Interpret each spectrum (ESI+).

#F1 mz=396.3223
strong (>30%): 132.0769 [C4H10N3O2+] 396.3231 [precursor]
medium (5-30%): 90.0551 [C3H8NO2+]
Annotation: C22H42N3O3+; most likely C22H41N3O3 as [M+H]+. No structure assigned. Class: Carboxylic acids and derivatives. (p = 0.97). Elutes at 15.5 min. CE 32.

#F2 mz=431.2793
strong (>30%): 413.2693 [C26H37O4+ (loss of H2O)] 431.2798 [precursor]
medium (5-30%): 67.0544 [C5H7+] 81.0338 81.0699 [C6H9+] 93.0702 [C7H9+] 95.0859 [C7H11+] 105.0702 [C8H9+] 117.0703 [C9H9+] 119.0860 [C9H11+] 121.1012 [C9H13+] 131.0853 [C10H11+] 133.1013 [C10H13+] 143.0854 [C11H11+] 145.1012 [C11H13+] 157.1015 [C12H13+] 171.1171 [C13H15+] 395.2589 [C26H35O3+ (loss of 2 H2O)]
Annotation: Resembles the [M+H-H2O]+ spectrum of Gitoxigenin (CC12CCC(O)CC1CCC1C2CCC2(C)C(C3=CC(=O)OC3)C(O)CC12O, m/z 373.2373); the precursor differs by +C3H6O. (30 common, 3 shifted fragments) That gives C26H39O5+. Treat the relationship as a lead only. Elutes at 15.6 min. CE 32.

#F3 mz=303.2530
strong (>30%): 57.0702 [C4H9+] 71.0857 [C5H11+] 85.1013 [C6H13+] 95.0857 [C7H11+] 109.1012 [C8H13+ (loss of C9H22O4)] 211.2056 [C14H27O+ (loss of C3H8O3)] 285.2424 [C17H33O3+ (loss of H2O)]
medium (5-30%): 57.0340 [C3H5O+] 67.0544 [C5H7+] 69.0699 [C5H9+] 81.0702 [C6H9+] 83.0855 [C6H11+] 97.1014 [C7H13+] 111.1172 [C8H15+ (loss of C9H20O4)] 123.1172 [C9H15+ (loss of C8H20O4)] 137.1326 [C10H17+ (loss of C7H18O4)] 229.2171 [C14H29O2+ (loss of C3H6O2)]
weak (<5%): 193.1960 [C14H25+ (loss of C3H10O4)]
Annotation: MG 14:0, C17H34O4, [M+H]+ (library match). Compound class: monoacylglycerol. Elutes at 15.5 min. CE 32.

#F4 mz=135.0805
strong (>30%): 107.0493 [C7H7O+ (loss of C2H4)] 135.0805 [precursor]
medium (5-30%): 53.0390 [C4H5+ (loss of C5H6O)] 58.9429 87.1003 91.9400 95.0493 [C6H7O+ (loss of C3H4)] 104.9483 106.9642 107.0849 [C8H11+ (loss of CO)]
weak (<5%): 88.9530
Annotation: Composition C9H11O+; not identified further. (p = 0.99). Elutes at 15.6 min. CE 32.

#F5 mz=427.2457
strong (>30%): 427.2455 [precursor]
medium (5-30%): 167.1045 [C8H16NaO2+] 189.0161 [C8H6NaO4+] 301.1404 [C16H22NaO4+ (loss of C8H14O)] 315.1201 [C16H20NaO5+ (loss of C8H16)]
weak (<5%): 109.1019 [C8H13+] 171.0049
Annotation: C24H36NaO5+; most likely C24H36O5 as [M+Na]+. No structure assigned. Class: Benzene and substituted derivatives. (p = 0.98). Elutes at 15.6 min. CE 32.
Ranked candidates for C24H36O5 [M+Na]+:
- CCCCC(CC)COC(=O)c1ccccc1C(=O)OCC(CC)CCC(C)=O (in silico), p=0.08
- 2-O-octanoyl 1-O-octyl benzene-1,2-dicarboxylate, CCCCCCCCOC(=O)c1ccccc1C(=O)OC(=O)CCCCCCC, p=0.05
- none of these, p=0.87

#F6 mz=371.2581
strong (>30%): 371.2592 [precursor]
medium (5-30%): 81.0702 [C6H9+] 131.0855 [C10H11+] 145.0653 [C10H9O+] 145.1016 [C11H13+] 343.2632 [C23H35O2+ (loss of CO)] 353.2475 [C24H33O2+ (loss of H2O)]
weak (<5%): 91.0555 95.0856 [C7H11+] 117.0699 [C9H9+] 143.0858 [C11H11+] 157.1018 [C12H13+] 159.0811 [C11H11O+] 173.0967 [C12H13O+ (loss of C12H22O2)] 215.1430 [C15H19O+ (loss of C9H16O2)] 285.0100 312.2986 325.2545
Annotation: Composition C24H35O3+; not identified further. (p = 0.98). Elutes at 15.6 min. CE 32.

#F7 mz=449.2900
strong (>30%): 287.2371 [C20H31O+ (loss of C6H10O5)] 449.2908 [precursor]
medium (5-30%): 69.0337 [C4H5O+] 85.0283 [C4H5O2+] 97.0285 [C5H5O2+] 105.0701 [C8H9+] 119.0857 [C9H11+] 121.1014 [C9H13+] 131.0871 133.1012 [C10H13+] 145.0499 [C6H9O4+] 171.1174 [C13H15+] 185.1331 [C14H17+] 189.1639 [C14H21+] 203.1796 [C15H23+] 269.2264 [C20H29+ (loss of C6H12O6)] 285.2220 [C20H29O+ (loss of C6H12O5)] 305.2481 [C20H33O2+ (loss of C6H8O4)]
Annotation: Composition C26H41O6+; not identified further. (p = 0.99). Elutes at 15.5 min. CE 32.

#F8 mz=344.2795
strong (>30%): 106.0500 [C3H8NO3+]
medium (5-30%): 57.0704 [C4H9+] 60.0446 [C2H6NO+] 71.0854 [C5H11+] 88.0394 [C3H6NO2+] 256.0037 296.9519 330.0377
weak (<5%): 95.0851 [C7H11+] 255.2301 312.0334
Annotation: C19H37NO4, [M+H]+: Ser-C16:0 or an isomer (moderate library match). C(=O)(O)C(CO)NC(=O)CCCCCCCCCCCCCCC Chain, branch and double-bond positions are not determined. Elutes at 15.5 min. CE 32.

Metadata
Source: Homo sapiens
Instrument: Thermo Q Exactive HF-X Orbitrap
Material: NIST SRM 1950 blood plasma
Run type: standard
This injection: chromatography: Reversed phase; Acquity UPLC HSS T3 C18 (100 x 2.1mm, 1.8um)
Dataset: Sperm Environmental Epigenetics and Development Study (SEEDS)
